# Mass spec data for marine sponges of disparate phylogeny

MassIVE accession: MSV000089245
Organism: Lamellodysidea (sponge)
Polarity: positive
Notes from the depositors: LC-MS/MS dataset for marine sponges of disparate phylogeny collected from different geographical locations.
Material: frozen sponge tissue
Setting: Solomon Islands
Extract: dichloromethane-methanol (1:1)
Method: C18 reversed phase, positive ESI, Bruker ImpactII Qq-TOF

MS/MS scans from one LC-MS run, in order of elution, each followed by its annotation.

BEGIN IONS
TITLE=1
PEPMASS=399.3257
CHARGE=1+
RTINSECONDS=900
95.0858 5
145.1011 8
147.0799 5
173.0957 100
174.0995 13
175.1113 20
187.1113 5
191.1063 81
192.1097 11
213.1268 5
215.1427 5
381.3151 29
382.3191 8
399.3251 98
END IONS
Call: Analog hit: Ergosterol peroxide | CC(C)C(C)C=CC(C)C1CCC2C1(C)CCC1C23C=CC2(CC(O)CCC12C)OO3 | [M+H-H2O]+ | delta -12.0000 | -C. Ion formula C27H43O2+. The link is tentative.
Assigned peaks: 95.0858 = C7H11+ | 145.1011 = C11H13+ | 147.0799 = C10H11O+ | 173.0957 = C12H13O+ | 175.1113 = C12H15O+ | 187.1113 = C13H15O+ | 191.1063 = C12H15O2+ | 213.1268 = C15H17O+ (loss of C12H26O) | 215.1427 = C15H19O+ (loss of C12H24O) | 381.3151 = C27H41O+ (loss of H2O) | 399.3251 = C27H43O2+ precursor

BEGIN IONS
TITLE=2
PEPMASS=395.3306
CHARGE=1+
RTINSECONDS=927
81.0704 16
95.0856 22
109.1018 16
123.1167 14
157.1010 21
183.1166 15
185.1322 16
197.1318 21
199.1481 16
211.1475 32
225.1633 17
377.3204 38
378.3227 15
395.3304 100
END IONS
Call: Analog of Ergosterol (CC(C)C(C)C=CC(C)C1CCC2C3=CC=C4CC(O)CCC4(C)C3CCC21C); mass difference -2.0157, -H2. So [M+H]+ of C28H42O. Suggests two fewer hydrogens (one more ring or double bond). The formula is firmer than the structure.
Assigned peaks: 81.0704 = C6H9+ | 95.0856 = C7H11+ | 109.1018 = C8H13+ | 123.1167 = C9H15+ | 157.1010 = C12H13+ | 183.1166 = C14H15+ | 185.1322 = C14H17+ | 197.1318 = C15H17+ (loss of C13H26O) | 199.1481 = C15H19+ (loss of C13H24O) | 211.1475 = C16H19+ (loss of C12H24O) | 225.1633 = C17H21+ (loss of C11H22O) | 377.3204 = C28H41+ (loss of H2O) | 395.3304 = C28H43O+ precursor

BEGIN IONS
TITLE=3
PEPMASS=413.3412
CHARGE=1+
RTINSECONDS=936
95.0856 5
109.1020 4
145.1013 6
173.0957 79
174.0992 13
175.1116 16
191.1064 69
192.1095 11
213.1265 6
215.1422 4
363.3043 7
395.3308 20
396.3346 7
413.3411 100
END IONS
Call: Ion C28H45O2+, likely [M+H]+ of C28H44O2; structure open. Class: Steroids and steroid derivatives.
Assigned peaks: 95.0856 = C7H11+ | 109.1020 = C8H13+ | 145.1013 = C11H13+ | 173.0957 = C12H13O+ | 175.1116 = C12H15O+ | 191.1064 = C12H15O2+ | 213.1265 = C15H17O+ | 215.1422 = C15H19O+ (loss of C13H26O) | 363.3043 = C27H39+ (loss of CH6O2) | 395.3308 = C28H43O+ (loss of H2O) | 413.3411 = C28H45O2+ precursor
Ranked candidates for C28H44O2 [M+H]+: CC(C)C(C)CCC(C)C1CCC2C3=C(CCC21C)C1(C)CCC(O)CC1=CC3=O (in silico), p=20% | not listed, p=80%

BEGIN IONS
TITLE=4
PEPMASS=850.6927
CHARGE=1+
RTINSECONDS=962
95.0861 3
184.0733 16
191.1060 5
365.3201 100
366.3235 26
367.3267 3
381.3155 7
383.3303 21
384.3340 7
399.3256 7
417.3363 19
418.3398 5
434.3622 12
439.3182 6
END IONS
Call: The ion is C54H92NO6+. This ion alone may not settle the call.
Assigned peaks: 184.0733 = C9H12O4+• | 191.1060 = C12H15O2+ | 365.3201 = C27H41+ | 381.3155 = C27H41O+ | 383.3303 = C27H43O+ | 399.3256 = C27H43O2+ | 417.3363 = C27H45O3+ | 434.3622 = C27H48NO3+

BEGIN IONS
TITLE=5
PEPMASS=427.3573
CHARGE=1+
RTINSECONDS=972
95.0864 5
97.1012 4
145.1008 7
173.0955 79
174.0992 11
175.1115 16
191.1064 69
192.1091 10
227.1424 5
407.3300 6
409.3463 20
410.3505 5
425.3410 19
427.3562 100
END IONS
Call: Ion C29H47O2+, likely [M+H]+ of C29H46O2; structure open. Class: Steroids and steroid derivatives.
Assigned peaks: 95.0864 = C7H11+ | 97.1012 = C7H13+ | 145.1008 = C11H13+ | 173.0955 = C12H13O+ | 175.1115 = C12H15O+ | 191.1064 = C12H15O2+ | 227.1424 = C16H19O+ | 409.3463 = C29H45O+ (loss of H2O) | 427.3562 = C29H47O2+ precursor
Ranked candidates for C29H46O2 [M+H]+: CCC(CCC(C)C1CCC2C3=C(CCC21C)C1(C)CCC(O)CC1=CC3=O)C(C)C, p=31% | not listed, p=69%

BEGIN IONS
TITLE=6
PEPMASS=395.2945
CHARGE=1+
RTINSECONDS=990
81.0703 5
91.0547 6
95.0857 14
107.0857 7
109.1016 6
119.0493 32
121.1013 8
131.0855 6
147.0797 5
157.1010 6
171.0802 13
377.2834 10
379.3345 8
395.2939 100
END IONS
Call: The ion is best explained as C27H39O2+.
Assigned peaks: 81.0703 = C6H9+ | 91.0547 = C7H7+ | 95.0857 = C7H11+ | 107.0857 = C8H11+ | 109.1016 = C8H13+ | 119.0493 = C8H7O+ | 121.1013 = C9H13+ | 131.0855 = C10H11+ | 147.0797 = C10H11O+ | 157.1010 = C12H13+ | 171.0802 = C12H11O+ | 377.2834 = C27H37O+ (loss of H2O) | 395.2939 = C27H39O2+ precursor

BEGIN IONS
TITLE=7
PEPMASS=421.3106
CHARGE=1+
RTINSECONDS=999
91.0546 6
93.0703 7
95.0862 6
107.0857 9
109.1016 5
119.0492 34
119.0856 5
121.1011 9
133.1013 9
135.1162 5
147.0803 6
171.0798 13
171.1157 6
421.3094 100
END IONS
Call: The ion is C29H41O2+.
Assigned peaks: 91.0546 = C7H7+ | 93.0703 = C7H9+ | 95.0862 = C7H11+ | 107.0857 = C8H11+ | 109.1016 = C8H13+ | 119.0492 = C8H7O+ | 119.0856 = C9H11+ | 121.1011 = C9H13+ | 133.1013 = C10H13+ | 135.1162 = C10H15+ | 147.0803 = C10H11O+ | 171.0798 = C12H11O+ | 171.1157 = C13H15+ | 421.3094 = C29H41O2+ precursor

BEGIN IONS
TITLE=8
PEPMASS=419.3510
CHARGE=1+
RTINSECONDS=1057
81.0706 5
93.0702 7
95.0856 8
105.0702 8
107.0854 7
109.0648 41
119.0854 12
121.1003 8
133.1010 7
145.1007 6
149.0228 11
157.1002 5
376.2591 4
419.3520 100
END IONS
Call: The ion is C27H47O3+.
Assigned peaks: 81.0706 = C6H9+ | 93.0702 = C7H9+ | 95.0856 = C7H11+ | 105.0702 = C8H9+ | 107.0854 = C8H11+ | 109.0648 = C7H9O+ | 119.0854 = C9H11+ | 121.1003 = C9H13+ | 133.1010 = C10H13+ | 145.1007 = C11H13+ | 157.1002 = C12H13+ | 419.3520 = C27H47O3+ precursor

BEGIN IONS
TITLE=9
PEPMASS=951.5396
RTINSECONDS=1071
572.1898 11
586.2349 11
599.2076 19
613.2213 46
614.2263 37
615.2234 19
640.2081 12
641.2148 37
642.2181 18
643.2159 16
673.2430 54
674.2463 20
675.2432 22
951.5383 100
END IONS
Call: No confident match or formula.

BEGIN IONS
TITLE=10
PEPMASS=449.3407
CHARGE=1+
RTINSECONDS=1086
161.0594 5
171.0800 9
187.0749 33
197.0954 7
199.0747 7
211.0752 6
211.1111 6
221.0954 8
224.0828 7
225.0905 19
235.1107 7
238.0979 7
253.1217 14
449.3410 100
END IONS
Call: Best ion formula, uncertain: C31H45O2+.
Assigned peaks: 161.0594 = C10H9O2+ | 171.0800 = C12H11O+ | 187.0749 = C12H11O2+ | 197.0954 = C14H13O+ | 199.0747 = C13H11O2+ | 211.0752 = C14H11O2+ | 211.1111 = C15H15O+ | 221.0954 = C16H13O+ | 224.0828 = C15H12O2+• | 225.0905 = C15H13O2+ | 235.1107 = C17H15O+ | 238.0979 = C16H14O2+• | 253.1217 = C17H17O2+ (loss of C14H28) | 449.3410 = C31H45O2+ precursor

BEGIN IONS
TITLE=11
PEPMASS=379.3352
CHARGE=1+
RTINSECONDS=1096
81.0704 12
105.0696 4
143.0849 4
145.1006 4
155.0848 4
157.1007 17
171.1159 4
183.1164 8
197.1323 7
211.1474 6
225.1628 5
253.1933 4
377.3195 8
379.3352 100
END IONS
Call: The ion is C28H43+. Class: Steroids and steroid derivatives.
Assigned peaks: 81.0704 = C6H9+ | 105.0696 = C8H9+ | 143.0849 = C11H11+ | 145.1006 = C11H13+ | 155.0848 = C12H11+ | 157.1007 = C12H13+ | 171.1159 = C13H15+ | 183.1164 = C14H15+ (loss of C14H28) | 197.1323 = C15H17+ (loss of C13H26) | 211.1474 = C16H19+ (loss of C12H24) | 225.1628 = C17H21+ (loss of C11H22) | 379.3352 = C28H43+ precursor

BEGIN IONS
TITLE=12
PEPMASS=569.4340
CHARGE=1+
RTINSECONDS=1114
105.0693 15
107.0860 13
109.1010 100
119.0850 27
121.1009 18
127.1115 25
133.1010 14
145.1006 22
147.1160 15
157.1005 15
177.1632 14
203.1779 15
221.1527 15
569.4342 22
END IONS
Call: Ion C40H57O2+, likely [M+H]+ of C40H56O2; structure open. Class: Prenol lipids.
Assigned peaks: 105.0693 = C8H9+ | 107.0860 = C8H11+ | 109.1010 = C8H13+ | 119.0850 = C9H11+ | 121.1009 = C9H13+ | 127.1115 = C8H15O+ | 133.1010 = C10H13+ | 145.1006 = C11H13+ | 147.1160 = C11H15+ | 157.1005 = C12H13+ | 177.1632 = C13H21+ | 221.1527 = C14H21O2+ | 569.4342 = C40H57O2+ precursor
Ranked candidates for C40H56O2 [M+H]+: Zeaxanthin, CC(C=CC=C(C)C=CC1=C(C)CC(O)CC1(C)C)=CC=CC=C(C)C=CC=C(C)C=CC1=C(C)CC(O)CC1(C)C, p=30% | CC(C=CC=C(C)C=CC1=C(C)CCCC1(C)C)=CC=CC=C(C)C=CC=C(C)C1=CC2C(C)(C)CC(O)CC2(C)O1, p=5% | Cryptocapsin, CC(C=CC=C(C)C=CC(=O)C1(C)CC(O)CC1(C)C)=CC=CC=C(C)C=CC=C(C)C=CC1=C(C)CCCC1(C)C, p=4% | not listed, p=61%

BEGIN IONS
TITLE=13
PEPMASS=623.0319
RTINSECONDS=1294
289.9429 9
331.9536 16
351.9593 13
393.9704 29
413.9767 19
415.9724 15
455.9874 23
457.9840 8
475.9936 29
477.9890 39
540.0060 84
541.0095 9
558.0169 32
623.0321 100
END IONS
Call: Unassigned.

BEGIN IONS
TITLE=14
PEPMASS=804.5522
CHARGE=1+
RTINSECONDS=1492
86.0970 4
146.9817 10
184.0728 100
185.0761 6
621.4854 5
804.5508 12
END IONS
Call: [M+H]+ of PC 38:7, C46H78NO8P.
Assigned peaks: 86.0970 = C5H12N+ | 184.0728 = C5H15NO4P+ | 804.5508 = C46H79NO8P+ precursor
